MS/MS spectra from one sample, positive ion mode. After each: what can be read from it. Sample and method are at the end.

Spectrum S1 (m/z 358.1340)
81.0341 (189, C5H5O+), 85.0290 (938, C4H5O2+), 97.0289 (739, C5H5O2+), 109.0287 (348, C6H5O2+), 125.0242 (213, C6H5O3+), 127.0392 (999, C6H7O3+), 143.0347 (205, C6H7O4+), 145.0497 (591, C6H9O4+), 239.0556 (174, C11H11O6+), 241.0714 (157, C11H13O6+), 269.0652 (548, C12H13O7+ loss of H11NO4), 287.0760 (612, C12H15O8+ loss of H9NO3), 305.0868 (476, C12H17O9+ loss of 2 H2O + NH3), 323.0982 (226, C12H19O10+ loss of H2O + NH3)
Ion C12H24NO11+, likely [M+NH4]+ of C12H20O11; structure open. Confidence 0.99. tR 1.0 min.

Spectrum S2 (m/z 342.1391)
81.0342 (229, C5H5O+), 85.0290 (490, C4H5O2+), 97.0289 (921, C5H5O2+), 99.0446 (382, C5H7O2+), 109.0289 (176, C6H5O2+), 111.0445 (130, C6H7O2+), 127.0392 (999, C6H7O3+), 145.0496 (629, C6H9O4+), 223.0599 (139, C11H11O5+), 241.0706 (413, C11H13O6+), 253.0712 (235, C12H13O6+ loss of H11NO4), 271.0813 (595, C12H15O7+ loss of H9NO3), 289.0914 (432, C12H17O8+ loss of 2 H2O + NH3), 307.1022 (153, C12H19O9+ loss of H2O + NH3)
Ion C12H24NO10+, likely [M+NH4]+ of C12H20O10; structure open. Confidence 0.99. tR 1.0 min.

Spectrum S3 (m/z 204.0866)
84.0450 (218, C4H6NO+), 96.0449 (132, C5H6NO+), 97.0290 (64, C5H5O2+), 98.0605 (159, C5H8NO+), 98.9758 (154), 116.9862 (120), 126.0552 (515, C6H8NO2+ loss of C2H6O3), 134.9968 (65), 138.0551 (999, C7H8NO2+ loss of CH6O3), 144.0656 (465, C6H10NO3+ loss of C2H4O2), 168.0656 (144, C8H10NO3+ loss of 2 H2O), 186.0762 (192, C8H12NO4+ loss of H2O), 186.1124 (66), 204.0866 (103, C8H14NO5+ (precursor))
Composition C8H14NO5+; not identified further. Confidence 1.00. tR 1.0 min.

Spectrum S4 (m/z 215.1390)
100.0762 (50, C5H10NO+), 116.0709 (547, C5H10NO2+ loss of C5H9NO), 132.9584 (131), 150.9690 (100), 191.9715 (107), 198.0762 (170), 198.1125 (999, C10H16NO3+ loss of NH3), 215.1389 (298, C10H19N2O3+ (precursor))
Ion C10H19N2O3+, likely [M+H]+ of C10H18N2O3; structure open. Class: Carboxylic acids and derivatives. Confidence 1.00. tR 1.0 min.

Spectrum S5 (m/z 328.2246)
85.0290 (126, C4H5O2+), 86.0970 (402, C5H12N+), 97.0289 (82, C5H5O2+), 100.0762 (119, C5H10NO+), 114.0919 (119, C6H12NO+), 116.0709 (974, C5H10NO2+), 126.0914 (148, C7H12NO+), 127.0393 (83, C6H7O3+), 185.1656 (137, C10H21N2O+), 196.1332 (517, C11H18NO2+), 213.1599 (999, C11H21N2O2+), 215.1393 (148, C10H19N2O3+), 229.1545 (340, C11H21N2O3+ loss of C5H9NO), 328.2262 (315, C16H30N3O4+ (precursor))
Ion C16H30N3O4+, likely [M+H]+ of C16H29N3O4; structure open. Confidence 0.94. tR 1.0 min.
Ranked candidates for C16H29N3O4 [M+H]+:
- Val-Leu-Pro, CC(C)CC(NC(=O)C(N)C(C)C)C(=O)N1CCCC1C(=O)O 15%
- Val-Ile-Pro, CCC(C)C(NC(=O)C(N)C(C)C)C(=O)N1CCCC1C(=O)O 10%
- Ile-Val-Pro, CCC(C)C(N)C(=O)NC(C(=O)N1CCCC1C(=O)O)C(C)C 5%
- Leu-Val-Pro, CC(C)CC(N)C(=O)NC(C(=O)N1CCCC1C(=O)O)C(C)C 5%
- none of these 65%

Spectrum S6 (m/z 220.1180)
85.0653 (101, C5H9O+), 90.0555 (999, C3H8NO2+), 95.0496 (44, C6H7O+), 98.0241 (93, C4H4NO2+), 103.0758 (87, C5H11O2+ from *C(O)C(C)(C)CO), 116.0346 (168, C4H6NO3+ from *C(=O)NCCC(=O)O), 124.0759 (140, C7H10NO+ loss of C2H8O4), 142.0865 (63, C7H12NO2+ loss of C2H6O3), 166.0859 (46, C9H12NO2+ loss of 3 H2O), 184.0970 (242, C9H14NO3+ loss of 2 H2O), 202.1073 (377, C9H16NO4+ loss of H2O), 220.1180 (384, C9H18NO5+ (precursor))
pantothenic acid, C9H17NO5, [M+H]+, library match (level 2). SMILES CC(C)(CO)C(O)C(=O)NCCC(=O)O. tR 2.4 min.

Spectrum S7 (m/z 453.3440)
76.0573 (21), 100.1125 (181, C6H14N+), 128.0707 (22, C6H10NO2+), 139.0868 (22, C7H11N2O+), 182.1538 (46, C11H20NO+), 209.1650 (188, C12H21N2O+), 210.1488 (176, C12H20NO2+), 226.1915 (77, C12H24N3O+), 304.2079 (40), 304.2412 (21), 326.2812 (19, C18H36N3O2+), 336.2269 (69), 435.3331 (264, C24H43N4O3+ loss of H2O), 453.3439 (999, C24H45N4O4+ (precursor))
Composition C24H45N4O4+; not identified further. Class: Lactams. Confidence 1.00. tR 5.1 min.

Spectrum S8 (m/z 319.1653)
148.0758 (999, C9H10NO+), 166.0863 (949, C9H12NO2+), 176.0709 (42, C10H10NO2+), 194.0813 (494, C10H12NO3+), 231.1498 (53, C14H19N2O+ loss of C3H4O3), 273.1597 (306, C16H21N2O2+ loss of CH2O2), 291.1703 (48, C16H23N2O3+ loss of CO), 301.1553 (184, C17H21N2O3+ loss of H2O), 304.1272 (47), 304.1735 (49)
Ion C17H23N2O4+, likely [M+H]+ of C17H22N2O4; structure open. Confidence 0.94. tR 5.7 min.

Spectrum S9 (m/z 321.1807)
83.0860 (134, C6H11+), 108.0812 (534, C7H10N+), 126.0917 (390, C7H12NO+), 136.0758 (136, C8H10NO+), 150.0914 (932, C9H12NO+), 168.1019 (999, C9H14NO2+), 178.0862 (668, C10H12NO2+), 196.0968 (311, C10H14NO3+), 275.1751 (397, C16H23N2O2+ loss of CH2O2), 293.1871 (90, C16H25N2O3+ loss of CO), 303.1703 (358, C17H23N2O3+ loss of H2O), 304.1430 (84), 304.1810 (96), 321.1799 (107, C17H25N2O4+ (precursor))
Ion C17H25N2O4+, likely [M+H]+ of C17H24N2O4; structure open. Confidence 0.91. tR 5.8 min.

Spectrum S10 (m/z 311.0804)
92.0500 (190, C6H6N+ from *c1ccc(N)cc1), 108.0448 (346, C6H6NO+), 154.0611 (36, C6H8N3O2+ from *Nc1cc(OC)nc(OC)n1), 155.0690 (46), 156.0114 (634, C6H6NO2S+ from *S(=O)(=O)c1ccc(N)cc1), 156.0768 (742, C6H10N3O2+ from *Nc1cc(OC)nc(OC)n1), 173.0584 (39), 218.0230 (132, C6H8N3O4S+ from *S(=O)(=O)Nc1cc(OC)nc(OC)n1), 230.0796 (37), 245.1033 (228, C12H13N4O2+ loss of H2O2S), 311.0808 (999, C12H15N4O4S+ (precursor))
[M+H]+ of Sulfadimethoxine (C12H14N4O4S); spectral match. COc1cc(NS(=O)(=O)c2ccc(N)cc2)nc(OC)n1. Compound class: Benzenoids / Benzene and substituted derivatives. tR 6.1 min.

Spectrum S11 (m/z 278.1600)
81.0706 (46, C6H9+), 99.0808 (44, C6H11O+), 127.0756 (374, C7H11O2+), 141.0911 (178, C8H13O2+), 159.1015 (63, C8H15O3+), 201.1122 (999, C10H17O4+ loss of C2H7NO2)
Ion C12H24NO6+, likely [M+NH4]+ of C12H20O6; structure open. Confidence 0.99. tR 6.4 min.

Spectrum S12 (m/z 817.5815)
81.0706 (43, C6H9+), 135.1169 (50, C10H15+), 147.1167 (63, C11H15+), 159.1170 (152, C12H15+), 161.1326 (74, C12H17+), 173.1326 (54, C13H17+), 199.1484 (50, C15H19+), 213.1642 (57, C16H21+), 319.2416 (62, C24H31+), 337.2523 (145, C24H33O+), 355.2632 (999, C24H35O2+), 373.2736 (440, C24H37O3+)
Composition C48H81O10+; not identified further. Class: Steroids and steroid derivatives. Confidence 1.00. tR 6.7 min.
Ranked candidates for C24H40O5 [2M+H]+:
- Muricholic acid, CC(CCC(=O)O)C1CCC2C3C(O)C(O)C4CC(O)CCC4(C)C3CCC12C 30%
- none of these 70%

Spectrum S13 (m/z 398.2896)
159.1167 (47, C12H15+), 253.1950 (382, C19H25+), 309.2209 (53, C22H29O+ loss of H11NO4), 327.2318 (999, C22H31O2+ loss of H9NO3), 345.2424 (411, C22H33O3+ loss of 2 H2O + NH3), 363.2544 (44, C22H35O4+ loss of H2O + NH3)
Ion C22H40NO5+, likely [M+NH4]+ of C22H36O5; structure open. Class: Steroids and steroid derivatives. Confidence 0.96. tR 6.7 min.
Ranked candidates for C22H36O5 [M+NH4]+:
- Bisnorcholic acid, CC(C(=O)O)C1CCC2C3C(O)CC4CC(O)CCC4(C)C3CC(O)C12C 40%
- Dinoravicholic acid, CC(C(=O)O)C1C(O)CC2C3C(O)CC4CC(O)CCC4(C)C3CCC21C 8%
- Dinorhyocholic acid, CC(C(=O)O)C1CCC2C3C(O)C(O)C4CC(O)CCC4(C)C3CCC12C 5%
- none of these 47%

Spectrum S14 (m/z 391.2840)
76.0751 (98), 107.0860 (107, C8H11+), 133.1014 (100, C10H13+), 147.1165 (91, C11H15+), 149.0236 (363, C8H5O3+), 159.1168 (340, C12H15+), 161.1326 (175, C12H17+), 173.1324 (103, C13H17+), 213.1643 (95, C16H21+), 304.2967 (116), 304.3253 (90), 337.2536 (197, C24H33O+ loss of 3 H2O), 355.2632 (999, C24H35O2+ loss of 2 H2O), 373.2740 (257, C24H37O3+ loss of H2O)
Composition C24H39O4+; not identified further. Class: Steroids and steroid derivatives. Confidence 1.00. tR 6.7 min.

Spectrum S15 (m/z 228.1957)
81.0706 (421, C6H9+), 83.0862 (333, C6H11+), 93.0705 (145, C7H9+), 95.0860 (999, C7H11+), 97.1017 (230, C7H13+), 109.1016 (610, C8H13+), 111.0807 (126, C7H11O+), 119.0859 (192, C9H11+), 133.1015 (203, C10H13+ loss of C3H13NO2), 147.1171 (100, C11H15+ loss of C2H11NO2), 151.1482 (118, C11H19+ loss of C2H7NO2), 175.1481 (787, C13H19+ loss of 2 H2O + NH3), 193.1588 (312, C13H21O+ loss of H2O + NH3), 228.1964 (156, C13H26NO2+ (precursor))
Composition C13H26NO2+; not identified further. Class: Fatty Acyls. Confidence 1.00. tR 7.0 min.

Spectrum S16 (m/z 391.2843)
145.1013 (441, C11H13+), 149.0232 (142), 149.1325 (146, C11H17+), 199.1488 (91, C15H19+), 201.1635 (101, C15H21+), 213.1636 (113, C16H21+), 215.1793 (121, C16H23+), 227.1799 (79, C17H23+), 304.3671 (77), 309.2578 (999, C23H33+ loss of CH6O4), 319.2426 (95, C24H31+ loss of H8O4), 337.2523 (293, C24H33O+ loss of 3 H2O), 355.2632 (669, C24H35O2+ loss of 2 H2O), 373.2737 (330, C24H37O3+ loss of H2O)
[M+H]+, C24H38O4, CC(CCC(=O)O)C1CCC2C3CCC4CC(O)CCC4(C)C3CC(=O)C12C, 12-Ketolithocholic acid [level 2]. (Steroids and steroid derivatives). tR 7.4 min.

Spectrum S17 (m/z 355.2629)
109.1013 (51, C8H13+), 121.1013 (56, C9H13+), 145.1013 (394, C11H13+), 147.1166 (59, C11H15+), 149.1328 (170, C11H17+), 159.1165 (56, C12H15+), 161.1324 (60, C12H17+), 199.1482 (80, C15H19+), 213.1636 (83, C16H21+), 215.1801 (54, C16H23+), 245.1530 (81, C16H21O2+), 309.2576 (915, C23H33+ loss of CH2O2), 337.2531 (148, C24H33O+ loss of H2O), 355.2628 (999, C24H35O2+ (precursor))
Composition C24H35O2+; not identified further. Class: Steroids and steroid derivatives. May be an in-source fragment. Confidence 1.00. tR 7.4 min.

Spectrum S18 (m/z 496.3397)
86.0970 (173, C5H12N+), 104.1074 (831, C5H14NO+), 125.0000 (63, C2H6O4P+), 149.0961 (62, C10H13O+), 184.0733 (999, C5H15NO4P+), 189.1269 (42, C13H17O+), 299.2575 (53, C18H35O3+), 478.3293 (100, C24H49NO6P+ loss of H2O), 496.3398 (246, C24H51NO7P+ (precursor))
Lipid: LPC 16:0 (C24H50NO7P, [M+H]+). tR 7.8 min.

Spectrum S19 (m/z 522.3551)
86.0970 (153, C5H12N+), 104.1074 (722, C5H14NO+), 124.9999 (61, C2H6O4P+), 184.0734 (999, C5H15NO4P+), 504.3443 (93, C26H51NO6P+ loss of H2O), 522.3553 (236, C26H53NO7P+ (precursor))
LPC 18:1, C26H52NO7P, [M+H]+; lysophosphatidylcholine by its class-specific fragments. Double-bond position and branching are not determined. tR 7.8 min.

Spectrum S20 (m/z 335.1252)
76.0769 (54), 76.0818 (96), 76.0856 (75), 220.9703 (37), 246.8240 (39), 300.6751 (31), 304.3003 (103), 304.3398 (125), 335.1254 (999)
Unassigned. tR 8.0 min.

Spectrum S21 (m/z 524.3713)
86.0970 (169, C5H12N+), 104.1075 (811, C5H14NO+), 125.0000 (67, C2H6O4P+), 184.0734 (999, C5H15NO4P+), 506.3598 (92, C26H53NO6P+ loss of H2O), 524.3713 (268, C26H55NO7P+ (precursor))
LPC 18:0, C26H54NO7P, [M+H]+; lysophosphatidylcholine by its class-specific fragments. tR 8.1 min.

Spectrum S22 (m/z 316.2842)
81.0705 (504, C6H9+), 83.0861 (349, C6H11+), 95.0860 (303, C7H11+), 97.1017 (434, C7H13+), 107.0860 (143, C8H11+), 109.1014 (234, C8H13+), 111.1170 (200, C8H15+), 123.1170 (328, C9H15+), 133.1013 (169, C10H13+), 141.1275 (436, C9H17O+), 245.2265 (362, C18H29+ loss of H9NO3), 263.2366 (324, C18H31O+ loss of 2 H2O + NH3), 281.2473 (226, C18H33O2+ loss of H2O + NH3), 299.2581 (999, C18H35O3+ loss of NH3)
Composition C18H38NO3+; not identified further. Class: Fatty Acyls. Confidence 1.00. tR 8.2 min.

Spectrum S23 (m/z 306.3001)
85.1018 (450, C6H13+), 89.0603 (706), 99.1174 (41, C7H15+), 107.0707 (999, C4H11O3+), 289.2735 (156, C17H37O3+ loss of NH3)
Ion C17H40NO3+, likely [M+NH4]+ of C17H36O3; structure open. Class: Organooxygen compounds. Confidence 0.94. tR 8.4 min.
Ranked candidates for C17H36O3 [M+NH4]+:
- 2-(2-tridecoxyethoxy)ethanol, CCCCCCCCCCCCCOCCOCCO 16%
- 2-[2-(11-methyldodecoxy)ethoxy]ethanol, CC(C)CCCCCCCCCCOCCOCCO 8%
- CCC(C)CCCCCCCCCOCCOCCO (in silico) 3%
- none of these 73%

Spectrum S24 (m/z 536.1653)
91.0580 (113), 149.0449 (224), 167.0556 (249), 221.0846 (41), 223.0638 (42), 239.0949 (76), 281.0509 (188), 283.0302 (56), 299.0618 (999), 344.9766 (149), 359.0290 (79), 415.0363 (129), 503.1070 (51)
Unknown. tR 8.4 min.

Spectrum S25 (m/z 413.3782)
149.0962 (999, C10H13O+), 175.1120 (115, C12H15O+), 189.1274 (783, C13H17O+), 203.1420 (64), 413.3802 (94, C29H49O+ (precursor))
Composition C29H49O+; not identified further. Class: Prenol lipids. Confidence 1.00. tR 8.5 min.

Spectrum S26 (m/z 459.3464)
81.0706 (95, C6H9+), 93.0706 (58, C7H9+), 95.0861 (68, C7H11+), 109.1017 (57, C8H13+), 149.0962 (99, C10H13O+), 163.1120 (69, C11H15O+), 165.0911 (999, C10H13O2+), 177.0910 (104, C11H13O2+), 191.1066 (96, C12H15O2+), 199.1116 (58, C14H15O+), 205.1224 (138, C13H17O2+), 413.3403 (61, C28H45O2+ loss of CH2O2), 441.3369 (154, C29H45O3+ loss of H2O), 459.3469 (69, C29H47O4+ (precursor))
Composition C29H47O4+; not identified further. Class: Prenol lipids. Confidence 1.00. tR 8.5 min.

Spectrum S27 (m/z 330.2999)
81.0705 (370, C6H9+), 83.0861 (320, C6H11+), 95.0860 (238, C7H11+), 97.1017 (383, C7H13+), 107.0861 (142, C8H11+), 109.1015 (213, C8H13+), 111.1172 (211, C8H15+), 123.1169 (245, C9H15+), 133.1013 (150, C10H13+), 141.1274 (385, C9H17O+), 245.2263 (259, C18H29+ loss of CH11NO3), 263.2367 (309, C18H31O+ loss of CH9NO2), 281.2476 (237, C18H33O2+ loss of CH7NO), 299.2580 (999, C18H35O3+ loss of CH5N)
Composition C19H40NO3+; not identified further. Confidence 1.00. tR 8.6 min.

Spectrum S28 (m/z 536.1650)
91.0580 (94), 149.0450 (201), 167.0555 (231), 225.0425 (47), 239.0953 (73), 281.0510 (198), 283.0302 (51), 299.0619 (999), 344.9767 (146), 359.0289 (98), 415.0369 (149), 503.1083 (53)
No annotation. tR 8.7 min.

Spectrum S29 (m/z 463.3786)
81.0705 (62, C6H9+), 83.0862 (112, C6H11+), 95.0862 (43, C7H11+), 97.1017 (53, C7H13+), 149.0963 (70, C10H13O+), 163.1117 (72, C11H15O+), 165.0912 (999, C10H13O2+), 175.1117 (42, C12H15O+), 177.0910 (76, C11H13O2+), 191.1067 (92, C12H15O2+), 203.1066 (71, C13H15O2+), 205.1225 (141, C13H17O2+), 427.3571 (304, C29H47O2+ loss of 2 H2O)
Ion C29H51O4+, likely [M+H]+ of C29H50O4; structure open. Class: Prenol lipids. Confidence 0.97. tR 8.7 min.
Ranked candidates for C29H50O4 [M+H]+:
- Cc1c(C)c2c(c(C)c1O)CCC(C)(CCCC(C)CCCC(C)(O)CCCC(C)(C)O)O2 24%
- Cc1c(C)c2c(c(C)c1O)CCC(C)(CCCC(C)CC(O)CC(C)CCCC(C)(C)O)O2 9%
- none of these 67%

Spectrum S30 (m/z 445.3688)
81.0706 (67, C6H9+), 83.0861 (71, C6H11+), 95.0860 (45, C7H11+), 97.1015 (68, C7H13+), 149.0962 (70, C10H13O+), 151.0756 (61, C9H11O2+), 163.1120 (56, C11H15O+), 165.0912 (999, C10H13O2+), 177.0916 (68, C11H13O2+), 191.1072 (97, C12H15O2+), 203.1070 (62, C13H15O2+), 205.1223 (173, C13H17O2+), 427.3571 (189, C29H47O2+ loss of H2O)
Composition C29H49O3+; not identified further. Class: Prenol lipids. Confidence 1.00. tR 8.8 min.

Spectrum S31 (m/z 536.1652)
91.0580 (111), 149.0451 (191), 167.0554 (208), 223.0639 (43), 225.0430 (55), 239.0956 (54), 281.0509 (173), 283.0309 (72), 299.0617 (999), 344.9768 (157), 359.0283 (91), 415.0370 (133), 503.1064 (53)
No annotation. tR 8.9 min.

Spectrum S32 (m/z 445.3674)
81.0705 (69, C6H9+), 83.0861 (81, C6H11+), 95.0859 (60, C7H11+), 97.1016 (52, C7H13+), 149.0959 (75, C10H13O+), 163.1117 (63, C11H15O+), 165.0911 (999, C10H13O2+), 177.0912 (62, C11H13O2+), 191.1066 (89, C12H15O2+), 203.1073 (72, C13H15O2+), 203.1434 (41, C14H19O+), 205.1225 (145, C13H17O2+), 427.3568 (149, C29H47O2+ loss of H2O)
Composition C29H49O3+; not identified further. Confidence 1.00. tR 9.4 min.

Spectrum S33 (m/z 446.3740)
164.0833 (264, C10H12O2+•), 165.0910 (581, C10H13O2+), 166.0944 (74), 205.1220 (82, C13H17O2+), 428.3649 (999, C27H46N3O+ loss of H2O)
Ion C27H48N3O2+; neutral C27H47N3O2, RDBE 6; structure open. tR 9.5 min.

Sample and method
Organism or sample type: Mus musculus
Mass spectrometer: Q Exactive
Preparation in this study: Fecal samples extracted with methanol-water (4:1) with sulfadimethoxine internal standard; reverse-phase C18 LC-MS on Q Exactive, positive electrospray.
Sample: time: day 33; health: healthy; method: C18 reverse phase, positive ESI, Q Exactive; material: feces; treatment: normal chow diet (control); extract: methanol-water (4:1)
Project: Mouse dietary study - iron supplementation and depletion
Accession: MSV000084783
